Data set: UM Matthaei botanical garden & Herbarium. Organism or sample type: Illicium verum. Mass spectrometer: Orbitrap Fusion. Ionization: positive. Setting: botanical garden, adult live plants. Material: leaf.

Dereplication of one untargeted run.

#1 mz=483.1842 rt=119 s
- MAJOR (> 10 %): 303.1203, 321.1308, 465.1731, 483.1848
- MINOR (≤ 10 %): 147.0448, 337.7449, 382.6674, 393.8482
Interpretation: Likely formula C21H32O11 ([M+Na]+, ion C21H32NaO11+).
Peaks: 483.1848 C21H32NaO11+ (precursor); 465.1731 C21H30NaO10+ loss of H2O; 321.1308 C15H22NaO6+; 303.1203 C15H20NaO5+

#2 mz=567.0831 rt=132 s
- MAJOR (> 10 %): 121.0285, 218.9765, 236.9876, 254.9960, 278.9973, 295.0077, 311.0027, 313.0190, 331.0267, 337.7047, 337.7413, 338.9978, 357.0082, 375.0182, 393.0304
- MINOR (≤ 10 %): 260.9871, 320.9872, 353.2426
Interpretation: No annotation.

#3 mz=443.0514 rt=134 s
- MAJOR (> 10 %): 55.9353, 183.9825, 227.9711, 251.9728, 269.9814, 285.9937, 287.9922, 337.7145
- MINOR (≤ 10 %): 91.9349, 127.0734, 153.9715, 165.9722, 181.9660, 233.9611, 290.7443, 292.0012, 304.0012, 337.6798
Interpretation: Unknown.

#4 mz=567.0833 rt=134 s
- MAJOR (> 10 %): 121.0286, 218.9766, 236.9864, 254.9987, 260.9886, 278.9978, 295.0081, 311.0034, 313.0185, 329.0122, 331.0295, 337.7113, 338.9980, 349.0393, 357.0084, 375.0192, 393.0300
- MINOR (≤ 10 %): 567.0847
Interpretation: Not annotated.

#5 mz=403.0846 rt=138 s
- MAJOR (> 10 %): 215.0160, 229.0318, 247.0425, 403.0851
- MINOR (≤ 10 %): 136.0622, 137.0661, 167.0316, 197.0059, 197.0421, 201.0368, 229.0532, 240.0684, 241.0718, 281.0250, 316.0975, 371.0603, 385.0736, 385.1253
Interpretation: Likely formula C14H20O12 ([M+Na]+, ion C14H20NaO12+). Likely class: Organooxygen compounds.
Peaks: 403.0851 C14H20NaO12+ (precursor); 385.0736 C14H18NaO11+ loss of H2O; 371.0603 C13H16NaO11+ loss of CH4O; 247.0425 C7H12NaO8+; 241.0718 C11H13O6+; 229.0318 C7H10NaO7+; 215.0160 C6H8NaO7+; 201.0368 C6H10NaO6+; 197.0421 C7H10NaO5+; 197.0059 C6H6NaO6+; 167.0316 C6H8NaO4+

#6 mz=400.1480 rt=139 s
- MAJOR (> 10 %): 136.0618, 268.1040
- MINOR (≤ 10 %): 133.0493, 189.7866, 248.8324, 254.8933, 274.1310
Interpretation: Likely formula C15H21N5O8 ([M+H]+, ion C15H22N5O8+). Likely class: Purine nucleosides.
Peaks: 268.1040 C10H14N5O4+; 136.0618 C5H6N5+
Possible structures for C15H21N5O8 [M+H]+ (probability): 0.17 Nc1ncnc2c1ncn2C1OC(COC2OC(CO)C(O)C2O)C(O)C1O; 0.12 Nc1ncnc2c1ncn2C1OC(CO)C(O)C1OC1OC(CO)C(O)C1O; 0.12 OCC1OC(Nc2ncnc3c2ncn3C2OC(CO)C(O)C2O)C(O)C1O; 0.05 Nc1ncnc2c1ncn2C1OC(CO)C(OC2OC(CO)C(O)C2O)C1O; 0.03 N=c1c2ncn(C3OC(CO)C(O)C3O)c2ncn1C1OC(CO)C(O)C1O; 0.51 not listed

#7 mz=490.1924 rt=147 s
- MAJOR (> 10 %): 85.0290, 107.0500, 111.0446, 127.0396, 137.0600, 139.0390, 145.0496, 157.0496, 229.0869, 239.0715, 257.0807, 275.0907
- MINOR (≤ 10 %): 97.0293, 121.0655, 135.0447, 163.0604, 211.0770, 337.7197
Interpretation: Likely formula C21H28O12 ([M+NH4]+, ion C21H32NO12+).
Peaks: 257.0807 C15H13O4+; 239.0715 C15H11O3+; 229.0869 C14H13O3+; 163.0604 C6H11O5+; 157.0496 C7H9O4+; 145.0496 C6H9O4+; 139.0390 C7H7O3+; 135.0447 C8H7O2+; 127.0396 C6H7O3+; 121.0655 C8H9O+; 111.0446 C6H7O2+; 107.0500 C7H7O+; 97.0293 C5H5O2+; 85.0290 C4H5O2+

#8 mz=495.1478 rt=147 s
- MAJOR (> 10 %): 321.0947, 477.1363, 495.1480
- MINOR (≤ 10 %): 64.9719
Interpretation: The ion is C21H28NaO12+.
Peaks: 495.1480 C21H28NaO12+ (precursor); 477.1363 C21H26NaO11+ loss of H2O; 321.0947 C14H18NaO7+

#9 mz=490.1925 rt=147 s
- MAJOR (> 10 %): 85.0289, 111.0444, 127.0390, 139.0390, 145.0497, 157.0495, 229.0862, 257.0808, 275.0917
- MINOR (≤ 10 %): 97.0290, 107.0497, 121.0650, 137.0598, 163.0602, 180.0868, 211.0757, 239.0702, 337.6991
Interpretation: Likely formula C21H28O12 ([M+NH4]+, ion C21H32NO12+).
Peaks: 257.0808 C15H13O4+; 239.0702 C15H11O3+; 229.0862 C14H13O3+; 211.0757 C14H11O2+; 180.0868 C6H14NO5+; 163.0602 C6H11O5+; 157.0495 C7H9O4+; 145.0497 C6H9O4+; 139.0390 C7H7O3+; 127.0390 C6H7O3+; 121.0650 C8H9O+; 111.0444 C6H7O2+; 107.0497 C7H7O+; 97.0290 C5H5O2+; 85.0289 C4H5O2+

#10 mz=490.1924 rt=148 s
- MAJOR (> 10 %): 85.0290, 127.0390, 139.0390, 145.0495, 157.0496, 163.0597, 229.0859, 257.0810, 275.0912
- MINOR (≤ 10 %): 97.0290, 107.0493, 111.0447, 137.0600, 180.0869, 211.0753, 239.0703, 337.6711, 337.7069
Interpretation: Likely formula C21H28O12 ([M+NH4]+, ion C21H32NO12+).
Peaks: 257.0810 C15H13O4+; 239.0703 C15H11O3+; 229.0859 C14H13O3+; 211.0753 C14H11O2+; 180.0869 C6H14NO5+; 163.0597 C6H11O5+; 157.0496 C7H9O4+; 145.0495 C6H9O4+; 139.0390 C7H7O3+; 127.0390 C6H7O3+; 111.0447 C6H7O2+; 107.0493 C7H7O+; 97.0290 C5H5O2+; 85.0290 C4H5O2+

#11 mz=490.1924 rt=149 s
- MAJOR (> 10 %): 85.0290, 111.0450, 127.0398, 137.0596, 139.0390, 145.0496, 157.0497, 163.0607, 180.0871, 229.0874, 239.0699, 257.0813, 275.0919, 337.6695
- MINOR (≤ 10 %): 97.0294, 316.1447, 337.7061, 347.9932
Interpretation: Likely formula C21H28O12 ([M+NH4]+, ion C21H32NO12+).
Peaks: 257.0813 C15H13O4+; 239.0699 C15H11O3+; 229.0874 C14H13O3+; 180.0871 C6H14NO5+; 163.0607 C6H11O5+; 157.0497 C7H9O4+; 145.0496 C6H9O4+; 139.0390 C7H7O3+; 127.0398 C6H7O3+; 111.0450 C6H7O2+; 97.0294 C5H5O2+; 85.0290 C4H5O2+

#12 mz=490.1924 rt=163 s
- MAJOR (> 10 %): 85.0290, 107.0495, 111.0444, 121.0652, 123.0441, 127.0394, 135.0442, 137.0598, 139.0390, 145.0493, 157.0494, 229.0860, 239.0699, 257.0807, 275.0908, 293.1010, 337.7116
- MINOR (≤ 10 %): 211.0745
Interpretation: Likely formula C21H28O12 ([M+NH4]+, ion C21H32NO12+).
Peaks: 293.1010 C15H17O6+; 257.0807 C15H13O4+; 239.0699 C15H11O3+; 229.0860 C14H13O3+; 211.0745 C14H11O2+; 157.0494 C7H9O4+; 145.0493 C6H9O4+; 139.0390 C7H7O3+; 135.0442 C8H7O2+; 127.0394 C6H7O3+; 123.0441 C7H7O2+; 121.0652 C8H9O+; 111.0444 C6H7O2+; 107.0495 C7H7O+; 85.0290 C4H5O2+

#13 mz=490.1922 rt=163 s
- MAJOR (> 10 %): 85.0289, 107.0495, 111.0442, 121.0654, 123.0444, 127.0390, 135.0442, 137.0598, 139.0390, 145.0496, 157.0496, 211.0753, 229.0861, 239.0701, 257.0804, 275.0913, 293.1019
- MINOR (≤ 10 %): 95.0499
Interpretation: Likely formula C21H28O12 ([M+NH4]+, ion C21H32NO12+).
Peaks: 293.1019 C15H17O6+; 257.0804 C15H13O4+; 239.0701 C15H11O3+; 229.0861 C14H13O3+; 211.0753 C14H11O2+; 157.0496 C7H9O4+; 145.0496 C6H9O4+; 139.0390 C7H7O3+; 135.0442 C8H7O2+; 127.0390 C6H7O3+; 123.0444 C7H7O2+; 121.0654 C8H9O+; 111.0442 C6H7O2+; 107.0495 C7H7O+; 95.0499 C6H7O+; 85.0289 C4H5O2+

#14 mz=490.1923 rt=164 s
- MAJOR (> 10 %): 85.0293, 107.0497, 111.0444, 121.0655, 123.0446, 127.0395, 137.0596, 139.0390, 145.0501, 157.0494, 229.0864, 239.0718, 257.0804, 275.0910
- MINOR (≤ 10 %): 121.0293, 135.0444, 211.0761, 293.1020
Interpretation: Likely formula C21H28O12 ([M+NH4]+, ion C21H32NO12+).
Peaks: 293.1020 C15H17O6+; 257.0804 C15H13O4+; 239.0718 C15H11O3+; 229.0864 C14H13O3+; 211.0761 C14H11O2+; 157.0494 C7H9O4+; 145.0501 C6H9O4+; 139.0390 C7H7O3+; 135.0444 C8H7O2+; 127.0395 C6H7O3+; 123.0446 C7H7O2+; 121.0655 C8H9O+; 121.0293 C7H5O2+; 111.0444 C6H7O2+; 107.0497 C7H7O+; 85.0293 C4H5O2+

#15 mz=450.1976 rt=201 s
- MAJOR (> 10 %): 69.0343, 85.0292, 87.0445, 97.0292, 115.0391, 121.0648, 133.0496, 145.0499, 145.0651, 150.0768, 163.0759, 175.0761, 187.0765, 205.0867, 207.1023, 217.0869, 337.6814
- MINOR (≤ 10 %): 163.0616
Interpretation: The ion is C19H32NO11+.
Peaks: 217.0869 C13H13O3+; 207.1023 C12H15O3+; 205.0867 C12H13O3+; 187.0765 C12H11O2+; 175.0761 C11H11O2+; 163.0759 C10H11O2+; 150.0768 C5H12NO4+; 145.0651 C10H9O+; 145.0499 C6H9O4+; 133.0496 C5H9O4+; 121.0648 C8H9O+; 115.0391 C5H7O3+; 97.0292 C5H5O2+; 87.0445 C4H7O2+; 85.0292 C4H5O2+; 69.0343 C4H5O+

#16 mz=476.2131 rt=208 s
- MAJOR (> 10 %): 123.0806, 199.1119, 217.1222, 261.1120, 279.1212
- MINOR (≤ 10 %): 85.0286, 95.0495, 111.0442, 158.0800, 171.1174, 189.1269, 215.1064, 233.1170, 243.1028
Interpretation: Likely formula C21H30O11 ([M+NH4]+, ion C21H34NO11+).
Peaks: 279.1212 C15H19O5+; 261.1120 C15H17O4+; 243.1028 C15H15O3+; 233.1170 C14H17O3+; 217.1222 C14H17O2+; 215.1064 C14H15O2+; 199.1119 C14H15O+; 189.1269 C13H17O+; 171.1174 C13H15+; 123.0806 C8H11O+; 111.0442 C6H7O2+; 95.0495 C6H7O+
Possible structures for C21H30O11 [M+NH4]+ (probability): 0.15 CC(C=CC1(O)C2(C)CC(OC3OC(CO)C(O)C(O)C3O)CC1(C)C(=O)O2)=CC(=O)O; 0.10 CC(C=CC1(O)C2(C)CC(OCC3OC(O)C(O)C(O)C3O)CC1(C)C(=O)O2)=CC(=O)O; 0.06 CC1C(OC2OC(CO)C(O)C(O)C2O)CCC2(C)C(O)c3ccoc3C(O)(C(=O)O)C12; 0.69 not listed

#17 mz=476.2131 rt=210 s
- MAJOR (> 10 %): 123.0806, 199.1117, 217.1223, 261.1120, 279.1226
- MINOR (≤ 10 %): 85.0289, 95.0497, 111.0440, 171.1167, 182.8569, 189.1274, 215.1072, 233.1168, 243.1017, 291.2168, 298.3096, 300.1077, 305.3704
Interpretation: Likely formula C21H30O11 ([M+NH4]+, ion C21H34NO11+). Likely class: Prenol lipids.
Peaks: 279.1226 C15H19O5+; 261.1120 C15H17O4+; 243.1017 C15H15O3+; 217.1223 C14H17O2+; 215.1072 C14H15O2+; 199.1117 C14H15O+; 189.1274 C13H17O+; 171.1167 C13H15+; 123.0806 C8H11O+; 111.0440 C6H7O2+
Possible structures for C21H30O11 [M+NH4]+ (probability): 0.15 CC(C=CC1(O)C2(C)CC(OC3OC(CO)C(O)C(O)C3O)CC1(C)C(=O)O2)=CC(=O)O; 0.10 CC(C=CC1(O)C2(C)CC(OCC3OC(O)C(O)C(O)C3O)CC1(C)C(=O)O2)=CC(=O)O; 0.06 CC1C(OC2OC(CO)C(O)C(O)C2O)CCC2(C)C(O)c3ccoc3C(O)(C(=O)O)C12; 0.69 not listed

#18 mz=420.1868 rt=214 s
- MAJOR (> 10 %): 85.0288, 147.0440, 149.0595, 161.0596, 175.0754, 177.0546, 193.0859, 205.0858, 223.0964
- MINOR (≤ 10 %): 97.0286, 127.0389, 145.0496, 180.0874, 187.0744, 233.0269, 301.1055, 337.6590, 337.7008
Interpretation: Likely formula C18H26O10 ([M+NH4]+, ion C18H30NO10+).
Peaks: 223.0964 C12H15O4+; 205.0858 C12H13O3+; 193.0859 C11H13O3+; 177.0546 C10H9O3+; 175.0754 C11H11O2+; 161.0596 C10H9O2+; 149.0595 C9H9O2+; 147.0440 C9H7O2+; 145.0496 C6H9O4+; 127.0389 C6H7O3+; 85.0288 C4H5O2+

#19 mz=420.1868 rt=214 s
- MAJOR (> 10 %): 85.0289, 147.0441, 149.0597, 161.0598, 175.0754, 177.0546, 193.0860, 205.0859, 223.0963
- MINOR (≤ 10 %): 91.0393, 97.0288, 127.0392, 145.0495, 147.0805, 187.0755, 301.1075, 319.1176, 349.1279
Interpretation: Likely formula C18H26O10 ([M+NH4]+, ion C18H30NO10+).
Peaks: 223.0963 C12H15O4+; 205.0859 C12H13O3+; 193.0860 C11H13O3+; 177.0546 C10H9O3+; 175.0754 C11H11O2+; 161.0598 C10H9O2+; 149.0597 C9H9O2+; 147.0441 C9H7O2+; 145.0495 C6H9O4+; 127.0392 C6H7O3+; 85.0289 C4H5O2+

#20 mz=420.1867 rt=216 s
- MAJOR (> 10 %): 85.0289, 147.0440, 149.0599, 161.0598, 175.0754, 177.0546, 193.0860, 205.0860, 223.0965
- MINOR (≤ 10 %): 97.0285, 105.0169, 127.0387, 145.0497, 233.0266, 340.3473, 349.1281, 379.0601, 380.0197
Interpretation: Likely formula C18H26O10 ([M+NH4]+, ion C18H30NO10+).
Peaks: 223.0965 C12H15O4+; 205.0860 C12H13O3+; 193.0860 C11H13O3+; 177.0546 C10H9O3+; 175.0754 C11H11O2+; 161.0598 C10H9O2+; 149.0599 C9H9O2+; 147.0440 C9H7O2+; 145.0497 C6H9O4+; 127.0387 C6H7O3+; 85.0289 C4H5O2+

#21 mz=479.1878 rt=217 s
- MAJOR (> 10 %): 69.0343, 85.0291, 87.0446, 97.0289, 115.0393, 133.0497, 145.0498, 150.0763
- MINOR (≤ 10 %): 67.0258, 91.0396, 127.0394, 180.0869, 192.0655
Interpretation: Likely formula C19H27NO12 ([M+NH4]+, ion C19H31N2O12+).
Peaks: 192.0655 C10H10NO3+; 180.0869 C6H14NO5+; 150.0763 C5H12NO4+; 145.0498 C6H9O4+; 133.0497 C5H9O4+; 127.0394 C6H7O3+; 115.0393 C5H7O3+; 97.0289 C5H5O2+; 91.0396 C3H7O3+; 87.0446 C4H7O2+; 85.0291 C4H5O2+; 69.0343 C4H5O+
Possible structures for C19H27NO12 [M+NH4]+ (probability): 0.50 O=[N+]([O-])CCc1ccc(OC2OC(COC3OCC(O)(CO)C3O)C(O)C(O)C2O)cc1; 0.50 not listed

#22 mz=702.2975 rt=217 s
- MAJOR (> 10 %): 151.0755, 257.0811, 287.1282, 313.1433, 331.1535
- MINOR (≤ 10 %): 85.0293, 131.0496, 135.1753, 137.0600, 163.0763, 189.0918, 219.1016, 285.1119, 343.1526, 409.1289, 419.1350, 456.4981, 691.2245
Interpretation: Likely formula C32H44O16 ([M+NH4]+, ion C32H48NO16+). Likely class: 2-arylbenzofuran flavonoids.
Peaks: 419.1350 C21H23O9+; 343.1526 C20H23O5+; 331.1535 C19H23O5+; 313.1433 C19H21O4+; 287.1282 C17H19O4+; 285.1119 C17H17O4+; 257.0811 C15H13O4+; 219.1016 C13H15O3+; 189.0918 C12H13O2+; 163.0763 C10H11O2+; 151.0755 C9H11O2+; 131.0496 C9H7O+

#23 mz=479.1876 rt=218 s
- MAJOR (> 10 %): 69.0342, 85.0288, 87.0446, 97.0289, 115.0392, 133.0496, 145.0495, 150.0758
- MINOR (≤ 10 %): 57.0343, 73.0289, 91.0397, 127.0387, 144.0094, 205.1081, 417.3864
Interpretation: Likely formula C19H27NO12 ([M+NH4]+, ion C19H31N2O12+).
Peaks: 150.0758 C5H12NO4+; 145.0495 C6H9O4+; 133.0496 C5H9O4+; 115.0392 C5H7O3+; 97.0289 C5H5O2+; 91.0397 C3H7O3+; 87.0446 C4H7O2+; 85.0288 C4H5O2+; 69.0342 C4H5O+; 57.0343 C3H5O+
Possible structures for C19H27NO12 [M+NH4]+ (probability): 0.50 O=[N+]([O-])CCc1ccc(OC2OC(COC3OCC(O)(CO)C3O)C(O)C(O)C2O)cc1; 0.50 not listed

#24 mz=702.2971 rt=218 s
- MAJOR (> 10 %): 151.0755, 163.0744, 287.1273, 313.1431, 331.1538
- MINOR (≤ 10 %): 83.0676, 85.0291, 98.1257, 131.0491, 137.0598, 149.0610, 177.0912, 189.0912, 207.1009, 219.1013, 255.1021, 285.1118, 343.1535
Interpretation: Likely formula C32H44O16 ([M+NH4]+, ion C32H48NO16+). Likely class: 2-arylbenzofuran flavonoids.
Peaks: 331.1538 C19H23O5+; 313.1431 C19H21O4+; 287.1273 C17H19O4+; 285.1118 C17H17O4+; 219.1013 C13H15O3+; 189.0912 C12H13O2+; 177.0912 C11H13O2+; 151.0755 C9H11O2+; 131.0491 C9H7O+

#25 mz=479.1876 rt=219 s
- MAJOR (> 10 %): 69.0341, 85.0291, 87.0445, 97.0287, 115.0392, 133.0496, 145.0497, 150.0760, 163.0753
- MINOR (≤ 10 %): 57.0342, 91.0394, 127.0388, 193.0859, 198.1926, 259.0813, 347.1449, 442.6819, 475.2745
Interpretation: Likely formula C19H27NO12 ([M+NH4]+, ion C19H31N2O12+).
Peaks: 259.0813 C11H15O7+; 193.0859 C11H13O3+; 163.0753 C10H11O2+; 150.0760 C5H12NO4+; 145.0497 C6H9O4+; 133.0496 C5H9O4+; 127.0388 C6H7O3+; 115.0392 C5H7O3+; 97.0287 C5H5O2+; 91.0394 C3H7O3+; 87.0445 C4H7O2+; 85.0291 C4H5O2+; 69.0341 C4H5O+; 57.0342 C3H5O+
Possible structures for C19H27NO12 [M+NH4]+ (probability): 0.50 O=[N+]([O-])CCc1ccc(OC2OC(COC3OCC(O)(CO)C3O)C(O)C(O)C2O)cc1; 0.50 not listed

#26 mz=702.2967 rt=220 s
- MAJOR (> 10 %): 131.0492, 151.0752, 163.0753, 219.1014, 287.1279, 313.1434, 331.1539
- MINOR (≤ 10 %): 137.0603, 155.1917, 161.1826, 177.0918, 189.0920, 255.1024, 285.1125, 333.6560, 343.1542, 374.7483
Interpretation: Likely formula C32H44O16 ([M+NH4]+, ion C32H48NO16+). Likely class: 2-arylbenzofuran flavonoids.
Peaks: 343.1542 C20H23O5+; 331.1539 C19H23O5+; 313.1434 C19H21O4+; 287.1279 C17H19O4+; 219.1014 C13H15O3+; 189.0920 C12H13O2+; 163.0753 C10H11O2+; 151.0752 C9H11O2+; 131.0492 C9H7O+

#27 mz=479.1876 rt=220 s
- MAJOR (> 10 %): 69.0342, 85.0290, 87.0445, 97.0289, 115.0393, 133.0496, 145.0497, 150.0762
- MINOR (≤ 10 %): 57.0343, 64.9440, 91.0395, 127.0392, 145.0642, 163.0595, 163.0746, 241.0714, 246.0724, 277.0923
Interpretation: Likely formula C19H27NO12 ([M+NH4]+, ion C19H31N2O12+).
Peaks: 277.0923 C11H17O8+; 150.0762 C5H12NO4+; 145.0497 C6H9O4+; 133.0496 C5H9O4+; 127.0392 C6H7O3+; 115.0393 C5H7O3+; 97.0289 C5H5O2+; 91.0395 C3H7O3+; 87.0445 C4H7O2+; 85.0290 C4H5O2+; 69.0342 C4H5O+; 57.0343 C3H5O+
Possible structures for C19H27NO12 [M+NH4]+ (probability): 0.50 O=[N+]([O-])CCc1ccc(OC2OC(COC3OCC(O)(CO)C3O)C(O)C(O)C2O)cc1; 0.50 not listed

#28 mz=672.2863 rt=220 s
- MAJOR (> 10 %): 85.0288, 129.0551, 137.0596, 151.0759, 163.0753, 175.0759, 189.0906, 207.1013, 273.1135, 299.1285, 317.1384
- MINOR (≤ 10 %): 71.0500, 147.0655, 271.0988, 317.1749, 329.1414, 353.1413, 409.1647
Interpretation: Likely formula C31H42O15 ([M+NH4]+, ion C31H46NO15+). Likely class: 2-arylbenzofuran flavonoids.
Peaks: 317.1749 C19H25O4+; 317.1384 C18H21O5+; 299.1285 C18H19O4+; 273.1135 C16H17O4+; 207.1013 C12H15O3+; 189.0906 C12H13O2+; 175.0759 C11H11O2+; 163.0753 C10H11O2+; 151.0759 C9H11O2+; 147.0655 C6H11O4+; 129.0551 C6H9O3+; 85.0288 C4H5O2+; 71.0500 C4H7O+

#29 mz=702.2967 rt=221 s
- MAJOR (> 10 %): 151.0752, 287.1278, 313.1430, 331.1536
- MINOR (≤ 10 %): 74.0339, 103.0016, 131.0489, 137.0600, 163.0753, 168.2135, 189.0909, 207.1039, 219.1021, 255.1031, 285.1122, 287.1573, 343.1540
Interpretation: Likely formula C32H44O16 ([M+NH4]+, ion C32H48NO16+). Likely class: 2-arylbenzofuran flavonoids.
Peaks: 343.1540 C20H23O5+; 331.1536 C19H23O5+; 313.1430 C19H21O4+; 287.1278 C17H19O4+; 285.1122 C17H17O4+; 219.1021 C13H15O3+; 189.0909 C12H13O2+; 163.0753 C10H11O2+; 151.0752 C9H11O2+
